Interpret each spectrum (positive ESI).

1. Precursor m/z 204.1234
55.0548 40 | 67.0547 33 | 70.0656 74 <C4H8N+ (loss of C5H10O4)> | 72.0812 1000 <C4H10N+ (loss of C5H8O4)> | 73.0845 32 | 81.0701 39 | 86.0967 48 <C5H12N+ (loss of C4H6O4)> | 87.0443 112 <C4H7O2+ (loss of C5H11NO2)> | 109.0649 83 <C7H9O+ (loss of C2H9NO3)> | 109.1014 44 <C8H13+ (loss of CH5NO4)> | 116.0708 70 <C5H10NO2+ (loss of C4H8O2)> | 118.0864 377 <C5H12NO2+ (loss of C4H6O2)> | 123.0805 103 <C8H11O+ (loss of CH7NO3)> | 129.1387 31 | 132.0447 41 | 140.1072 39 | 143.1182 37 | 155.1069 40 | 158.1178 508 <C8H16NO2+ (loss of CH2O2)> | 159.1212 33 | 160.0396 53 | 169.0860 72 <C9H13O3+ (loss of H2O + NH3)> | 173.1176 53 | 178.0499 35 | 186.1127 32 | 204.1233 59 <C9H18NO4+ (precursor)>
The ion is C9H18NO4+. Likely class: Carboxylic acids and derivatives. Retention 1.8 min.

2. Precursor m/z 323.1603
70.0656 47 <C4H8N+> | 84.0809 38 | 100.0759 31 | 116.0708 41 <C5H10NO2+> | 118.0864 117 <C5H12NO2+> | 121.0648 33 | 127.0392 36 | 144.0810 1000 <C10H10N+ (loss of C6H13NO5)> | 145.0845 105 | 153.0660 31 | 162.0555 31 | 174.0764 59 <C7H12NO4+ (loss of C9H11NO)> | 181.0611 126 <C8H9N2O3+ (loss of C8H14O2)> | 185.1078 100 <C12H13N2+ (loss of C4H10O5)> | 199.0715 212 <C8H11N2O4+ (loss of C8H12O)> | 248.9722 46 | 276.1233 141 <C15H18NO4+ (loss of CH5NO)> | 288.1236 143 <C16H18NO4+ (loss of H2O + NH3)> | 296.0346 33 | 305.1498 230 <C16H21N2O4+ (loss of H2O)> | 306.1533 46 | 323.1603 166 <C16H23N2O5+ (precursor)>
C16H23N2O5+; most likely C16H22N2O5 as [M+H]+. No structure assigned. Retention 1.8 min.

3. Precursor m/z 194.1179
58.0657 200 <C3H8N+ (loss of C8H8O2)> | 59.0497 37 <C3H7O+ (loss of C8H9NO)> | 73.0288 59 <C3H5O2+ (loss of C8H11N)> | 87.0442 31 <C4H7O2+ (loss of C7H9N)> | 89.0599 130 | 91.0544 28 <C7H7+ (loss of C4H9NO2)> | 91.8901 34 | 93.0701 26 <C7H9+ (loss of C4H7NO2)> | 95.1166 20 | 105.0701 27 <C8H9+ (loss of C3H7NO2)> | 106.9671 21 | 107.0493 31 <C7H7O+ (loss of C4H9NO)> | 109.9198 24 | 133.0861 30 | 135.0443 586 <C8H7O2+ (loss of C3H9N)> | 136.0397 141 <C7H6NO2+ (loss of C4H10)> | 136.0476 67 | 137.0598 32 <C8H9O2+ (loss of C3H7N)> | 137.1324 23 | 137.8953 23 | 148.0758 36 <C9H10NO+ (loss of C2H6O)> | 150.0915 61 <C9H12NO+ (loss of C2H4O)> | 152.0708 33 <C8H10NO2+ (loss of C3H6)> | 153.0550 83 | 172.9774 25 | 176.0706 22 | 177.0546 42 | 178.0505 23 | 194.1178 1000 <C11H16NO2+ (precursor)>
The ion is C11H16NO2+. Retention 1.8 min.

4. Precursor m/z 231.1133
74.0240 60 <C2H4NO2+ (loss of C11H11N)> | 130.0653 181 <C9H8N+ indolylmethyl (quinolinium)> | 144.0810 87 <C10H10N+ (loss of C3H5NO2)> | 146.0602 117 <C9H8NO+ (loss of C4H7NO)> | 154.0653 58 <C11H8N+ (loss of C2H7NO2)> | 158.0967 1000 <C11H12N+ (loss of C2H3NO2)> | 159.0999 122 | 168.0810 163 <C12H10N+ (loss of CH5NO2)> | 188.0708 295 <C11H10NO2+ (loss of C2H5N)> | 189.0742 33 | 214.0864 304 <C13H12NO2+ (loss of NH3)> | 215.0900 46 | 231.1131 192 <C13H15N2O2+ (precursor)>
Tetrahydroharman-3-carboxylic acid, C13H14N2O2, [M+H]+, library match (level 2). SMILES CC1NC(C(=O)O)Cc2c1[nH]c1ccccc21 No standard was run, so an isomer is possible. Compound class: Alkaloids and derivatives / Harmala alkaloids. Retention 2.0 min.

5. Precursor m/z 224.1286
58.0657 128 <C3H8N+ (loss of C9H10O3)> | 60.0813 93 <C3H10N+ (loss of C9H8O3)> | 79.0546 104 <C6H7+ (loss of C6H11NO3)> | 81.0701 21 <C6H9+ (loss of C6H9NO3)> | 88.0218 26 | 89.0598 24 | 91.0543 61 <C7H7+ (loss of C5H11NO3)> | 93.0700 297 <C7H9+ (loss of C5H9NO3)> | 95.0492 22 <C6H7O+ (loss of C6H11NO2)> | 95.0856 30 <C7H11+ (loss of C5H7NO3)> | 101.0597 24 <C5H9O2+ (loss of C7H9NO)> | 110.0602 67 <C6H8NO+ (loss of C6H10O2)> | 113.9639 49 | 119.0857 37 <C9H11+ (loss of C3H7NO3)> | 121.0650 224 <C8H9O+ (loss of C4H9NO2)> | 121.1013 25 | 137.0963 23 <C9H13O+ (loss of C3H5NO2)> | 137.9643 44 | 139.0867 24 | 141.9590 39 | 149.0966 23 <C10H13O+ (loss of C2H5NO2)> | 155.9748 64 | 156.9831 30 | 159.9695 24 | 165.0549 258 <C9H9O3+ (loss of C3H9N)> | 166.0583 24 | 172.0395 21 | 179.1180 31 | 181.0975 43 | 182.9621 36 | 190.0500 28 | 200.9724 38 | 207.1005 26 | 207.1132 36 | 208.0609 38 | 224.1284 1000 <C12H18NO3+ (precursor)>
The ion is C12H18NO3+. Retention 2.0 min.

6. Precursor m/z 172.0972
55.0548 244 <C4H7+ (loss of C4H7NO3)> | 57.0341 52 <C3H5O+ (loss of C5H9NO2)> | 67.0547 102 <C5H7+ (loss of C3H7NO3)> | 69.0703 779 <C5H9+ (loss of C3H5NO3)> | 71.0495 177 <C4H7O+ (loss of C4H7NO2)> | 81.0701 132 <C6H9+ (loss of C2H5NO3)> | 83.0858 372 <C6H11+ (loss of C2H3NO3)> | 84.9599 95 | 85.0650 90 <C5H9O+ (loss of C3H5NO2)> | 86.0966 1000 <C5H12N+ (loss of C3H2O3)> | 93.0700 181 <C7H9+ (loss of CH5NO3)> | 95.0492 67 <C6H7O+ (loss of C2H7NO2)> | 95.0856 287 <C7H11+ (loss of CH3NO3)> | 97.0650 276 <C6H9O+ (loss of C2H5NO2)> | 100.1122 347 <C6H14N+ (loss of C2O3)> | 104.0344 650 <C3H6NO3+ (loss of C5H8)> | 107.0857 216 | 109.0651 52 <C7H9O+ (loss of CH5NO2)> | 109.1014 190 | 110.0602 53 <C6H8NO+ (loss of C2H6O2)> | 111.0806 240 <C7H11O+ (loss of CH3NO2)> | 112.0758 169 <C6H10NO+ (loss of C2H4O2)> | 116.0345 105 <C4H6NO3+ (loss of C4H8)> | 125.0963 165 | 126.0915 54 <C7H12NO+ (loss of CH2O2)> | 127.0755 75 <C7H11O2+ (loss of CH3NO)> | 128.1071 271 <C7H14NO+ (loss of CO2)> | 130.9665 68 | 132.1022 96 | 135.0805 68 | 137.0600 54 <C8H9O2+ (loss of H2O + NH3)> | 144.0810 459 | 148.9773 90 | 153.0912 65 | 154.0865 164 <C8H12NO2+ (loss of H2O)> | 172.0971 425 <C8H14NO3+ (precursor)>
The ion is C8H14NO3+. Possibly formed in the source. Retention 2.2 min.

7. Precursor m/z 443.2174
72.0811 65 | 137.0598 31 | 145.0286 258 <C9H5O2+> | 177.0548 1000 <C10H9O3+> | 178.0581 109 | 214.0476 169 | 215.0512 43 | 250.1440 119 <C14H20NO3+ (loss of C10H11NO3)> | 251.1257 182 | 252.1291 54 | 267.1706 337 <C14H23N2O3+ (loss of C10H8O3)> | 268.1741 58
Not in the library, but it fragments like Diferuloyl putrescine (COc1cc(C=CC(=O)NCCCCNC(=O)C=Cc2ccc(O)c(OC)c2)ccc1O) offset by +2.0157 = +H2. So [M+H]+ of C24H30N2O6. Treat the relationship as a lead only. Retention 2.3 min.

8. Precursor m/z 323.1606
79.0545 34 | 81.0702 598 <C6H9+> | 82.0735 42 | 124.0759 936 <C7H10NO+ (loss of C9H13NO4)> | 125.0792 78 | 136.0759 159 <C8H10NO+ (loss of C8H13NO4)> | 137.0599 41 <C8H9O2+ (loss of C8H14N2O3)> | 164.0708 1000 <C9H10NO2+ (loss of C7H13NO3)> | 165.0549 123 <C9H9O3+ (loss of C7H14N2O2)> | 165.0742 91 | 182.0814 659 <C9H12NO3+ (loss of C7H11NO2)> | 183.0655 65 <C9H11O4+ (loss of C7H12N2O)> | 183.0848 66
Ion formula probably C16H23N2O5+. Retention 2.5 min.

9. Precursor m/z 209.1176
69.0703 107 <C5H9+ (loss of C7H8O3)> | 71.0495 153 <C4H7O+ (loss of C8H10O2)> | 79.0545 179 <C6H7+ (loss of C6H10O3)> | 81.0702 97 <C6H9+ (loss of C6H8O3)> | 91.0543 133 <C7H7+ (loss of C5H10O3)> | 93.0700 220 <C7H9+ (loss of C5H8O3)> | 95.0857 83 <C7H11+ (loss of C5H6O3)> | 97.0650 67 <C6H9O+ (loss of C6H8O2)> | 105.0337 259 <C7H5O+ (loss of C5H12O2)> | 105.0701 179 <C8H9+ (loss of C4H8O3)> | 107.0493 89 <C7H7O+ (loss of C5H10O2)> | 107.0857 335 <C8H11+ (loss of C4H6O3)> | 119.0857 105 <C9H11+ (loss of C3H6O3)> | 120.0809 366 | 121.0650 309 <C8H9O+ (loss of C4H8O2)> | 121.0843 101 | 121.1014 214 | 124.0759 162 | 131.0857 1000 <C10H11+ (loss of C2H6O3)> | 132.0891 113 | 133.1014 204 <C10H13+ (loss of C2H4O3)> | 135.1169 70 <C10H15+ (loss of C2H2O3)> | 145.1014 354 <C11H13+ (loss of CH2O2 + H2O)> | 147.1171 85 <C11H15+ (loss of CH2O3)> | 149.0599 565 <C9H9O2+ (loss of C3H8O)> | 149.0963 592 <C10H13O+ (loss of C2H4O2)> | 151.1118 96 <C10H15O+ (loss of C2H2O2)> | 153.0549 100 <C8H9O3+ (loss of C4H8)> | 162.0551 102 | 163.1120 276 <C11H15O+ (loss of CH2O2)> | 164.1073 76 | 165.0913 66 <C10H13O2+ (loss of C2H4O)> | 167.0706 89 <C9H11O3+ (loss of C3H6)> | 191.1068 300 <C12H15O2+ (loss of H2O)> | 192.1021 151 | 209.1172 504 <C12H17O3+ (precursor)>
The ion is best explained as C12H17O3+. Retention 2.6 min.

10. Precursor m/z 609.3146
70.0655 311 <C4H8N+> | 84.0810 38 | 86.0966 320 <C5H12N+> | 110.0716 55 <C5H8N3+> | 116.0708 1000 <C5H10NO2+> | 117.0742 56 | 120.0809 579 <C8H10N+> | 121.0844 61 | 136.0759 78 <C8H10NO+> | 137.0598 56 <C8H9O2+> | 140.0709 72 <C7H10NO2+> | 152.0709 57 <C8H10NO2+> | 153.0660 43 <C7H9N2O2+> | 169.1336 47 <C9H17N2O+> | 170.0814 120 <C8H12NO3+> | 177.0547 53 <C10H9O3+> | 187.1443 37 | 188.0919 85 <C8H14NO4+> | 211.1445 88 <C11H19N2O2+> | 213.1238 78 <C10H17N2O3+> | 215.1398 36 | 221.1289 99 <C12H17N2O2+> | 239.1394 85 <C12H19N2O3+> | 249.1240 158 <C13H17N2O3+> | 253.1543 131 <C13H21N2O3+> | 263.1393 428 <C14H19N2O3+> | 264.1429 75 | 265.1550 534 <C14H21N2O3+> | 266.1581 128 | 281.1498 77 <C14H21N2O4+> | 283.1658 162 <C14H23N2O4+> | 293.1498 234 <C15H21N2O4+> | 294.1531 60 | 301.1769 61 <C14H25N2O5+> | 311.1607 73 <C15H23N2O5+> | 440.2190 47
C29H45N4O10+; most likely C29H44N4O10 as [M+H]+. No structure assigned. Likely class: Carboxylic acids and derivatives. Retention 2.6 min.

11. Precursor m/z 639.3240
70.0656 186 <C4H8N+> | 74.0604 192 <C3H8NO+> | 86.0966 307 <C5H12N+> | 116.0708 1000 <C5H10NO2+> | 117.0741 61 | 120.0810 584 <C8H10N+> | 132.0657 138 <C5H10NO3+> | 137.0600 61 <C8H9O2+> | 140.0707 71 <C7H10NO2+> | 169.1340 74 <C9H17N2O+> | 177.0549 48 <C10H9O3+> | 187.1443 125 <C9H19N2O2+> | 200.0918 148 <C9H14NO4+> | 211.1442 58 <C11H19N2O2+> | 215.1391 43 <C10H19N2O3+> | 218.1027 224 <C9H16NO5+> | 221.1287 106 <C12H17N2O2+> | 233.1656 45 <C14H21N2O+> | 236.1133 945 <C9H18NO6+> | 237.1166 94 | 251.1393 113 <C13H19N2O3+> | 253.1552 90 <C13H21N2O3+> | 263.1394 730 <C14H19N2O3+> | 264.1428 93 | 265.1552 158 <C14H21N2O3+> | 269.1497 72 <C13H21N2O4+> | 279.1342 75 <C14H19N2O4+> | 295.1657 205 <C15H23N2O4+> | 313.1763 114 <C15H25N2O5+> | 323.1610 137 <C16H23N2O5+> | 331.0820 55 <C17H15O7+> | 331.1869 167 <C15H27N2O6+> | 341.1718 74 <C16H25N2O6+> | 349.1974 280 <C15H29N2O7+> | 359.1827 89 <C16H27N2O7+> | 377.1923 154 <C16H29N2O8+>
C30H47N4O11+; most likely C30H46N4O11 as [M+H]+. No structure assigned. Likely class: Carboxylic acids and derivatives. Retention 2.8 min.
Ranked candidates for C30H46N4O11 [M+H]+: 0.07 CC(C)CC(NC(=O)C(NCC(=O)C(O)C(O)C(O)CO)C(C)O)C(=O)NC(Cc1ccccc1)C(=O)N1CCCC1C(=O)O (in silico); 0.07 CCC(C)C(NC(=O)C(NCC(=O)C(O)C(O)C(O)CO)C(C)O)C(=O)NC(Cc1ccccc1)C(=O)N1CCCC1C(=O)O (in silico); 0.86 other

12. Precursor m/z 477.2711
69.0703 45 <C5H9+> | 70.0655 130 <C4H8N+> | 72.0812 353 <C4H10N+> | 81.0702 62 <C6H9+> | 84.0445 47 <C4H6NO+> | 84.0810 41 <C5H10N+> | 86.0966 258 <C5H12N+> | 93.0699 53 <C7H9+> | 95.0856 50 <C7H11+> | 101.0712 110 <C4H9N2O+> | 109.1014 65 <C8H13+> | 116.0708 836 <C5H10NO2+> | 119.0856 44 <C9H11+> | 120.0809 874 <C8H10N+> | 121.0843 82 | 121.1013 43 | 126.0222 82 | 130.0501 74 <C5H8NO3+> | 137.0600 191 <C8H9O2+> | 138.0630 40 | 166.0861 46 <C9H12NO2+> | 177.0546 88 <C10H9O3+> | 180.1019 59 <C10H14NO2+> | 187.1443 1000 <C9H19N2O2+> | 188.1477 69 | 215.1393 466 <C10H19N2O3+> | 216.1429 48 | 250.1441 352 <C14H20NO3+> | 251.1481 99 | 263.1393 536 <C14H19N2O3+> | 264.1424 61 | 265.1552 71 <C14H21N2O3+> | 267.1706 255 <C14H23N2O3+> | 268.1739 63 | 317.1865 48 <C18H25N2O3+ (loss of C6H12N2O3)> | 445.2330 70
C24H37N4O6+; most likely C24H36N4O6 as [M+H]+. No structure assigned. Likely class: Polypeptides. Retention 2.9 min.
Ranked candidates for C24H36N4O6 [M+H]+: 0.13 CCC(C)C(NC(=O)C(N)C(C)O)C(=O)NC(Cc1ccccc1)C(=O)N1CCCC1C(=O)O (in silico); 0.03 CC(C)CC(NC(=O)C(N)C(C)O)C(=O)NC(Cc1ccccc1)C(=O)N1CCCC1C(=O)O (in silico); 0.84 other

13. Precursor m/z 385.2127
72.0811 448 <C4H10N+> | 121.0650 138 <C8H9O+> | 149.0599 279 <C9H9O2+> | 219.1496 52 <C13H19N2O+ (loss of C9H10O3)> | 220.1336 1000 <C13H18NO2+ (loss of C9H11NO2)> | 221.1369 121 | 237.1600 658 <C13H21N2O2+ (loss of C9H8O2)> | 238.1636 88 | 385.2126 195 <C22H29N2O4+ (precursor)>
The ion is C22H29N2O4+. Retention 3.1 min.

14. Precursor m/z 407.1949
70.0654 80 <C4H8N+> | 81.0701 203 <C6H9+> | 86.0966 123 <C5H12N+> | 93.0701 142 <C7H9+> | 95.0492 106 <C6H7O+> | 95.0856 168 <C7H11+> | 105.0701 88 <C8H9+> | 107.0856 177 <C8H11+> | 109.0649 101 <C7H9O+> | 109.1014 164 <C8H13+> | 119.0857 92 <C9H11+> | 121.1013 147 | 123.1170 155 <C9H15+> | 125.0963 94 <C8H13O+> | 133.1013 115 <C10H13+> | 137.0599 1000 <C8H9O2+> | 137.0963 91 <C9H13O+> | 145.1014 88 <C11H13+> | 147.1169 104 <C11H15+> | 151.1119 81 <C10H15O+> | 162.0550 84 <C9H8NO2+> | 191.0703 101 <C11H11O3+> | 213.1597 91 <C11H21N2O2+ (loss of C11H7NaO2)> | 219.0655 502 <C12H11O4+ (loss of C10H17N2Na)> | 273.1852 141 <C18H25O2+ (loss of C4H3N2NaO2)> | 285.1126 154 <C17H17O4+ (loss of C5H11N2Na)> | 291.1960 124 <C18H27O3+ (loss of C4HN2NaO)> | 319.2272 84 | 327.1230 534 | 335.2209 107 | 337.1075 126 | 345.1341 95 | 355.1180 715 | 356.1219 81 | 373.1285 347 | 407.1945 895 <C22H28N2NaO4+ (precursor)>
C22H28N2NaO4+; most likely C22H28N2O4 as [M+Na]+. No structure assigned. This ion alone may not settle the call. Retention 3.1 min.

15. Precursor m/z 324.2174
69.0703 97 <C5H9+> | 81.0702 214 <C6H9+> | 83.0494 73 <C5H7O+> | 85.0650 73 <C5H9O+> | 86.0966 1000 <C5H12N+> | 91.0543 263 <C7H7+> | 93.0700 186 <C7H9+> | 95.0492 72 <C6H7O+> | 95.0857 111 <C7H11+> | 105.0700 360 <C8H9+> | 107.0493 71 <C7H7O+> | 107.0857 114 <C8H11+> | 109.0650 110 <C7H9O+> | 109.1014 91 <C8H13+> | 111.0806 119 <C7H11O+> | 119.0857 176 <C9H11+> | 121.1014 101 | 131.0858 317 <C10H11+ (loss of C8H19NO4)> | 132.1021 760 <C6H14NO2+ (loss of C12H16O2)> | 133.1014 938 <C10H13+ (loss of C8H17NO4)> | 134.1047 129 | 147.0443 202 <C9H7O2+ (loss of C9H23NO2)> | 147.1171 467 <C11H15+ (loss of C7H15NO4)> | 148.0475 78 | 149.0963 157 <C10H13O+ (loss of C8H17NO3)> | 151.0756 121 <C9H11O2+ (loss of C9H19NO2)> | 151.1120 383 <C10H15O+ (loss of C8H15NO3)> | 160.0760 99 <C10H10NO+ (loss of C8H20O3)> | 175.0392 82 <C10H7O3+ (loss of C8H23NO)> | 175.1120 312 <C12H15O+ (loss of C6H15NO3)> | 193.1225 205 <C12H17O2+ (loss of C6H13NO2)> | 207.0654 184 | 260.2013 154 <C17H26NO+ (loss of CH2O2 + H2O)> | 278.2117 130 <C17H28NO2+ (loss of CH2O2)> | 306.2068 113 <C18H28NO3+ (loss of H2O)> | 324.2173 83 <C18H30NO4+ (precursor)>
JA-L-Ile, CCC=CCC1C(=O)CCC1CC(=O)NC(C(=O)O)C(C)CC or a close isomer (C18H29NO4, [M+H]+). Likely class: Carboxylic acids and derivatives. Retention 3.1 min.
Ranked candidates for C18H29NO4 [M+H]+: 0.91 JA-L-Ile, CCC=CCC1C(=O)CCC1CC(=O)NC(C(=O)O)C(C)CC; 0.03 CCC=CCC1C(=O)CCC1CC(=O)NC(CC(C)C)C(=O)O; 0.06 other

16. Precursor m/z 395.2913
67.0547 284 <C5H7+> | 69.0703 186 <C5H9+> | 70.0656 349 <C4H8N+> | 71.0496 209 <C4H7O+> | 72.0812 644 <C4H10N+> | 81.0702 402 <C6H9+> | 86.0967 402 <C5H12N+> | 93.0701 308 <C7H9+> | 95.0857 432 <C7H11+> | 107.0857 264 <C8H11+> | 109.1014 282 <C8H13+> | 119.0859 195 <C9H11+> | 120.0810 264 <C8H10N+> | 121.1014 381 | 126.0223 229 | 131.0858 163 <C10H11+> | 133.1014 164 <C10H13+> | 135.1170 292 <C10H15+> | 147.0807 188 <C10H11O+> | 149.1327 184 <C11H17+> | 159.1170 156 <C12H15+> | 175.0756 222 <C11H11O2+> | 183.1172 163 <C14H15+> | 201.0914 330 <C13H13O2+ (loss of C9H26N2O2)> | 201.1276 253 <C14H17O+ (loss of C8H22N2O3)> | 211.1121 535 <C15H15O+ (loss of C7H24N2O3)> | 229.1230 343 | 253.1593 169 | 271.1698 352 | 277.2171 171 <C18H29O2+ (loss of C4H10N2O2)> | 342.2435 604 <C22H32NO2+ (loss of 2 H2O + NH3)> | 359.2700 1000 <C22H35N2O2+ (loss of 2 H2O)> | 360.2739 264 | 361.2845 182 | 377.2805 299 <C22H37N2O3+ (loss of H2O)> | 379.2961 171
C22H39N2O4+; most likely C22H38N2O4 as [M+H]+. No structure assigned. Retention 3.2 min.

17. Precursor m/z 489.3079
69.0703 39 | 70.0655 45 <C4H8N+> | 86.0966 1000 <C5H12N+> | 87.0999 49 | 116.0708 513 <C5H10NO2+> | 120.0809 460 <C8H10N+> | 121.0843 39 | 229.1550 331 <C11H21N2O3+> | 230.1586 37 | 233.1652 813 <C14H21N2O+> | 234.1687 130 | 261.1601 683 <C15H21N2O2+> | 262.1637 110 | 374.2444 58 <C21H32N3O3+ (loss of C5H9NO2)>
C26H41N4O5+; most likely C26H40N4O5 as [M+H]+. No structure assigned. Likely class: Polypeptides. Retention 3.3 min.
Ranked candidates for C26H40N4O5 [M+H]+: 0.09 CCC(C)C(N)C(=O)NC(Cc1ccccc1)C(=O)NC(C(=O)N1CCCC1C(=O)O)C(C)CC (in silico); 0.03 CCC(C)C(N)C(=O)NC(Cc1ccccc1)C(=O)NC(CC(C)C)C(=O)N1CCCC1C(=O)O (in silico); 0.03 CCC(C)C(NC(=O)C(Cc1ccccc1)NC(=O)C(N)CC(C)C)C(=O)N1CCCC1C(=O)O (in silico); 0.85 other

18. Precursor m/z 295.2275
55.0548 290 <C4H7+> | 67.0546 622 <C5H7+> | 69.0703 227 <C5H9+> | 71.0859 512 <C5H11+> | 79.0545 272 <C6H7+> | 81.0701 789 <C6H9+> | 83.0858 317 <C6H11+> | 91.0544 243 <C7H7+> | 93.0700 431 <C7H9+> | 95.0857 685 <C7H11+> | 97.0650 206 <C6H9O+ (loss of C12H22O2)> | 97.1013 510 <C7H13+ (loss of C11H18O3)> | 99.0806 308 <C6H11O+ (loss of C12H20O2)> | 105.0701 244 <C8H9+ (loss of C10H22O3)> | 107.0493 223 <C7H7O+ (loss of C11H24O2)> | 107.0857 458 <C8H11+ (loss of C10H20O3)> | 109.0651 202 <C7H9O+ (loss of C11H22O2)> | 109.1014 539 <C8H13+ (loss of C10H18O3)> | 119.0857 299 <C9H11+ (loss of C9H20O3)> | 121.1014 548 | 123.1170 199 <C9H15+ (loss of C9H16O3)> | 125.0962 560 <C8H13O+ (loss of C10H18O2)> | 133.1013 283 <C10H13+ (loss of C8H18O3)> | 135.0805 227 <C9H11O+ (loss of C9H20O2)> | 135.1171 379 <C10H15+ (loss of C8H16O3)> | 147.1168 262 <C11H15+ (loss of C7H16O3)> | 148.1122 164 | 149.1328 177 <C11H17+ (loss of C7H14O3)> | 151.1119 474 <C10H15O+ (loss of C8H16O2)> | 161.1324 221 <C12H17+ (loss of C6H14O3)> | 163.1119 181 <C11H15O+ (loss of C7H16O2)> | 203.1279 194 | 259.1544 254 | 277.2164 1000 <C18H29O2+ (loss of H2O)> | 278.2201 199 | 295.2269 666 <C18H31O3+ (precursor)>
The ion is C18H31O3+. Retention 3.3 min.

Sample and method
Source: Mus musculus
Acquired on: Q Exactive
Study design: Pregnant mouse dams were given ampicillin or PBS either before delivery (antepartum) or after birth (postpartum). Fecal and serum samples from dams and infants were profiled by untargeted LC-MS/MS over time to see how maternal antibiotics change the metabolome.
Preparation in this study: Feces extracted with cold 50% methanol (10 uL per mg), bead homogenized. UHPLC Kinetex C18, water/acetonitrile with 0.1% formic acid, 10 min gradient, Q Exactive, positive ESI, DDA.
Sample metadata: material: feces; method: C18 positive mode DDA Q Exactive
Dataset: Maternal Infant Mouse Antibiotics
